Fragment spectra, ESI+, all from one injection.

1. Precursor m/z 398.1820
strong (>30%): 235.0969 [C13H15O4+] 175.0758 [C11H11O2+] 149.0601 [C9H9O2+] 123.0444 [C7H7O2+]
medium (5-30%): 327.1219 315.1231 [C18H19O5+] 297.1129 [C18H17O4+] 209.0813 [C11H13O4+] 205.0860 [C12H13O3+] 191.0709 [C11H11O3+] 189.0915 [C12H13O2+] 179.0708 [C10H11O3+] 157.0654 [C11H9O+] 151.0758 [C9H11O2+] 145.0650 [C10H9O+] 131.0495 [C9H7O+] 129.0701 [C10H9+] 103.0544 [C8H7+]
Interpretation: Likely formula C19H24O8 ([M+NH4]+, ion C19H28NO8+). RT = 3.5 min

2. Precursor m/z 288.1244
strong (>30%): 182.0815 [C9H12NO3+] 165.0554 [C9H9O3+] 136.0761 [C8H10NO+] 107.0493 [C7H7O+]
medium (5-30%): 288.1237 [C16H18NO4+ (precursor)] 237.1088 171.8914 147.0440 [C9H7O2+] 123.0442 [C7H7O2+] 119.0494 [C8H7O+] 91.0543 [C7H7+] 79.0544 [C6H7+]
weak (<5%): 52.0100
Interpretation: Likely formula C16H17NO4 ([M+H]+, ion C16H18NO4+). Class: Carboxylic acids and derivatives. RT = 3.6 min

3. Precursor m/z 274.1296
strong (>30%): 239.0916 [C12H15O5+] 165.0549 [C9H9O3+] 123.0443 [C7H7O2+]
medium (5-30%): 257.1027 [C12H17O6+] 239.1158 221.0805 [C12H13O4+] 182.0531 179.0707 [C10H11O3+] 140.0427 139.0393 [C7H7O3+] 137.0601 [C8H9O2+] 75.0443 [C3H7O2+] 57.0339 [C3H5O+]
weak (<5%): 181.0492 [C9H9O4+]
Interpretation: The ion is C12H20NO6+. RT = 3.6 min

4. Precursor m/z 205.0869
strong (>30%): 205.0866 [C12H13O3+ (precursor)] 187.0757 [C12H11O2+] 175.0759 [C11H11O2+] 149.0240 [C8H5O3+] 141.0703 [C11H9+] 129.0701 [C10H9+]
medium (5-30%): 170.0896 169.0653 [C12H9O+] 163.9404 160.0522 [C10H8O2+•] 159.0809 [C11H11O+] 157.0654 [C11H9O+] 131.0858 [C10H11+] 123.0808 [C8H11O+] 115.0546 [C9H7+] 110.0684 109.0651 [C7H9O+] 105.0701 [C8H9+]
Interpretation: The ion is C12H13O3+. RT = 3.6 min

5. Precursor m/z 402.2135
strong (>30%): 402.2124 [C19H32NO8+ (precursor)] 202.1078 [C9H16NO4+] 145.0500 [C6H9O4+] 123.1171 [C9H15+] 81.0700 [C6H9+]
medium (5-30%): 290.3295 237.1344 [C10H21O6+] 110.0714 102.0916 [C5H12NO+] 101.0235 [C4H5O3+] 99.0440 [C5H7O2+] 86.0968 [C5H12N+] 84.0810 [C5H10N+] 72.0809 [C4H10N+] 67.0545 [C5H7+] 58.0654 [C3H8N+]
weak (<5%): 70.0652 [C4H8N+]
Interpretation: Likely formula C19H31NO8 ([M+H]+, ion C19H32NO8+). RT = 3.5 min.
Chance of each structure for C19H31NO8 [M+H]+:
CC1(C)CC(OC(=O)CCC(=O)O)CC(C)(C)N1CCOC(=O)CCC(=O)O (in silico) 21%
not listed 79%

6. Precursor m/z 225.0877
strong (>30%): 208.0607 [C10H10NO4+] 207.0769 [C10H11N2O3+] 190.0502 [C10H8NO3+] 162.0552 [C9H8NO2+]
medium (5-30%): 180.0657 [C9H10NO3+] 179.0825 [C9H11N2O2+] 166.0581 134.0605 [C8H8NO+] 94.0733 93.0702 [C7H9+] 91.0545 [C7H7+] 79.0544 [C6H7+]
weak (<5%): 148.0392 [C8H6NO2+] 106.0654 [C7H8N+]
Interpretation: The ion is C10H13N2O4+. RT = 3.5 min

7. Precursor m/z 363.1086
strong (>30%): 345.0975 [C18H17O7+] 315.0863 [C17H15O6+] 195.0656 [C10H11O4+] 175.0757 [C11H11O2+] 163.0390 [C9H7O3+] 153.0549 [C8H9O3+] 149.0600 [C9H9O2+] 139.0393 [C7H7O3+] 123.0443 [C7H7O2+]
medium (5-30%): 235.0964 [C13H15O4+] 213.0762 [C10H13O5+] 165.0550 [C9H9O3+] 137.0600 [C8H9O2+] 131.0494 [C9H7O+] 121.0649 [C8H9O+] 107.0495 [C7H7O+] 103.0545 [C8H7+] 93.0704 [C7H9+]
Interpretation: The ion is C18H19O8+. RT = 3.5 min

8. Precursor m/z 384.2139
strong (>30%): 384.2133 [C18H30N3O6+ (precursor)] 110.0716 [C5H8N3+]
medium (5-30%): 338.2078 [C17H28N3O4+] 320.1971 [C17H26N3O3+] 293.1867 [C16H25N2O3+] 102.0913 [C5H12NO+] 95.0610 [C5H7N2+] 83.0606 [C4H7N2+]
weak (<5%): 366.2046 [C18H28N3O5+] 340.2249 [C17H30N3O4+] 323.1974 [C17H27N2O4+] 156.0774 [C6H10N3O2+] 112.0870 [C5H10N3+] 107.0606 [C6H7N2+] 93.0449 [C5H5N2+] 86.0966 [C5H12N+] 84.0808 [C5H10N+] 81.0700 [C6H9+]
Interpretation: Likely formula C18H29N3O6 ([M+H]+, ion C18H30N3O6+). RT = 3.6 min.
Chance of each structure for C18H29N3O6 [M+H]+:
O=C(O)CCCCCCCCCC(O)C(=O)NC(Cc1cnc[nH]1)C(=O)O (in silico) 12%
O=C(CCCCCCCC(=O)OCCCO)NC(Cc1c[nH]cn1)C(=O)O (in silico) 3%
not listed 85%

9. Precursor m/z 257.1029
strong (>30%): 239.0917 [C12H15O5+] 165.0551 [C9H9O3+] 123.0444 [C7H7O2+]
medium (5-30%): 221.0814 [C12H13O4+] 161.0601 [C10H9O2+] 75.0443 [C3H7O2+] 57.0338 [C3H5O+]
weak (<5%): 179.0715 [C10H11O3+] 137.0603 [C8H9O2+]
Interpretation: The ion is C12H17O6+. Class: Glycerolipids. RT = 3.6 min

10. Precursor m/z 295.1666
strong (>30%): 136.0761 [C8H10NO+]
medium (5-30%): 295.1656 [C15H23N2O4+ (precursor)] 119.0495 [C8H7O+] 91.0544 [C7H7+] 86.0966 [C5H12N+]
Interpretation: H-Tyr-Leu-OH, CC(C)CC(NC(=O)C(N)Cc1ccc(O)cc1)C(=O)O or a close isomer (C15H22N2O4, [M+H]+). Class: Carboxylic acids and derivatives. RT = 3.6 min.
Chance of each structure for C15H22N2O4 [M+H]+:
H-Tyr-Leu-OH, CC(C)CC(NC(=O)C(N)Cc1ccc(O)cc1)C(=O)O 40%
H-Tyr-Ile-OH, CCC(C)C(NC(=O)C(N)Cc1ccc(O)cc1)C(=O)O 9%
not listed 51%

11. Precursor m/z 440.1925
strong (>30%): 163.0757 [C10H11O2+] 131.0494 [C9H7O+]
medium (5-30%): 193.0863 [C11H13O3+] 191.0706 [C11H11O3+] 183.0659 [C9H11O4+] 161.0602 [C10H9O2+] 153.0550 [C8H9O3+] 147.0441 [C9H7O2+] 137.0595 [C8H9O2+] 133.0644 [C9H9O+] 123.0440 [C7H7O2+] 119.0496 [C8H7O+] 110.0714 105.0701 [C8H9+] 103.0545 [C8H7+] 95.0493 [C6H7O+] 86.0964 70.0653
Interpretation: Likely formula C21H26O9 ([M+NH4]+, ion C21H30NO9+). RT = 3.4 min

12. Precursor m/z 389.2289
strong (>30%): 389.2279 [C18H33N2O7+ (precursor)] 128.0709 [C6H10NO2+] 84.0809 [C5H10N+]
medium (5-30%): 203.1030 [C8H15N2O4+] 147.1133 [C6H15N2O2+] 142.0866 [C7H12NO2+] 130.0869 [C6H12NO2+] 98.0967 [C6H12N+] 86.0965 [C5H12N+] 82.0654 [C5H8N+] 72.0809 [C4H10N+] 70.0652 [C4H8N+]
weak (<5%): 359.3450 114.0548 [C5H8NO2+] 56.0499 [C3H6N+]
Interpretation: Likely formula C18H32N2O7 ([M+H]+, ion C18H33N2O7+). Class: Carboxylic acids and derivatives. RT = 3.5 min

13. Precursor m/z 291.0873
strong (>30%): 163.0394 [C9H7O3+] 137.0237 [C7H5O3+] 135.0443 [C8H7O2+]
medium (5-30%): 273.0766 [C15H13O5+] 255.0650 [C15H11O4+] 245.0812 [C14H13O4+] 181.0655 [C13H9O+] 153.0700 [C12H9+] 139.0391 [C7H7O3+] 137.0349 123.0441 [C7H7O2+]
weak (<5%): 209.0609 [C14H9O2+] 199.0760 [C13H11O2+]
Interpretation: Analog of butein (O=C(C=Cc1ccc(O)c(O)c1)c1ccc(O)cc1O); mass difference +18.0106, +H2O. That gives C15H15O6+. Likely change: water added: a hydrated form, or a less dehydrated ion of the same compound. The formula is firmer than the structure. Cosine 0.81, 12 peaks. RT = 3.4 min

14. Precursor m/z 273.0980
strong (>30%): 181.0500 [C9H9O4+] 139.0393 [C7H7O3+]
medium (5-30%): 273.0983 [C12H17O7+ (precursor)] 255.0870 [C12H15O6+] 237.0767 [C12H13O5+] 227.0705 195.0658 [C10H11O4+] 153.0549 [C8H9O3+] 57.0339 [C3H5O+]
Interpretation: Likely formula C12H16O7 ([M+H]+, ion C12H17O7+). Class: Glycerolipids. RT = 3.6 min

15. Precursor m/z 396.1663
strong (>30%): 331.1183 [C18H19O6+] 177.0550 [C10H9O3+] 149.0601 [C9H9O2+] 123.0444 [C7H7O2+]
medium (5-30%): 343.1176 [C19H19O6+] 313.1081 [C18H17O5+] 295.0969 [C18H15O4+] 283.0971 [C17H15O4+] 263.0705 [C17H11O3+] 253.0861 [C16H13O3+] 235.0758 [C16H11O2+] 191.0708 [C11H11O3+] 175.0758 [C11H11O2+] 147.0446 [C9H7O2+] 137.0601 [C8H9O2+] 131.0497 [C9H7O+] 121.0652 [C8H9O+] 103.0545 [C8H7+]
Interpretation: Likely formula C19H22O8 ([M+NH4]+, ion C19H26NO8+). RT = 3.5 min

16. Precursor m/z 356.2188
strong (>30%): 356.2184 [C17H30N3O5+ (precursor)] 110.0716 [C5H8N3+]
medium (5-30%): 310.2124 [C16H28N3O3+] 156.0770 [C6H10N3O2+] 116.0709 [C5H10NO2+] 95.0605 [C5H7N2+] 93.0451 [C5H5N2+] 83.0605 [C4H7N2+]
weak (<5%): 70.0653 [C4H8N+]
Interpretation: Likely formula C17H29N3O5 ([M+H]+, ion C17H30N3O5+). Class: Carboxylic acids and derivatives. RT = 3.5 min

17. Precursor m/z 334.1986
strong (>30%): 221.0925 [C11H13N2O3+] 203.1029 [C8H15N2O4+] 175.1084 [C7H15N2O3+] 130.0865 [C6H12NO2+] 107.0495 [C7H7O+] 86.0965 [C5H12N+] 74.0602 [C3H8NO+]
medium (5-30%): 316.1877 [C14H26N3O5+] 272.1614 [C12H22N3O4+] 233.1496 [C10H21N2O4+] 175.0869 [C10H11N2O+] 158.0602 [C10H8NO+] 157.0978 [C7H13N2O2+] 130.0654 [C9H8N+] 112.0760 [C6H10NO+] 84.0447 [C4H6NO+] 70.0653 [C4H8N+] 56.0498 [C3H6N+]
Interpretation: Likely formula C14H27N3O6 ([M+H]+, ion C14H28N3O6+). RT = 3.4 min

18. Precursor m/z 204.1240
strong (>30%): 169.0863 [C9H13O3+] 123.0808 [C8H11O+] 109.0651 [C7H9O+]
medium (5-30%): 187.0971 [C9H15O4+] 141.0915 [C8H13O2+] 111.0443 [C6H7O2+] 81.0700 [C6H9+]
weak (<5%): 140.0788 127.0754 [C7H11O2+] 99.0808 [C6H11O+]
Interpretation: The ion is C9H18NO4+. Class: Lactones. RT = 3.6 min

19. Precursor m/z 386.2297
strong (>30%): 386.2288 [C18H32N3O6+ (precursor)] 110.0716 [C5H8N3+]
medium (5-30%): 340.2233 [C17H30N3O4+] 156.0772 [C6H10N3O2+] 112.0871 [C5H10N3+] 95.0606 [C5H7N2+] 93.0450 [C5H5N2+] 83.0605 [C4H7N2+]
Interpretation: Tentative composition C18H32N3O6+. Class: Carboxylic acids and derivatives. RT = 3.5 min

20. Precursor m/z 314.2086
strong (>30%): 314.2079 [C15H28N3O4+ (precursor)] 110.0716 [C5H8N3+]
medium (5-30%): 268.2023 [C14H26N3O2+] 268.0974 156.0771 [C6H10N3O2+] 95.0606 [C5H7N2+] 83.0606 [C4H7N2+] 70.0654
weak (<5%): 112.0870 [C5H10N3+] 93.0450 [C5H5N2+]
Interpretation: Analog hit: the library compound | CCCCCC(CC)NC(Cc1cnc[nH]1)C(=O)O | [M+H]+ | delta +46.0055 | +CH2O2. Ion C15H28N3O4+, neutral C15H27N3O4. The link is tentative. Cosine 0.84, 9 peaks. RT = 3.4 min

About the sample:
Organism or sample type: Mus musculus
Mass spectrometer: Q Exactive
Study: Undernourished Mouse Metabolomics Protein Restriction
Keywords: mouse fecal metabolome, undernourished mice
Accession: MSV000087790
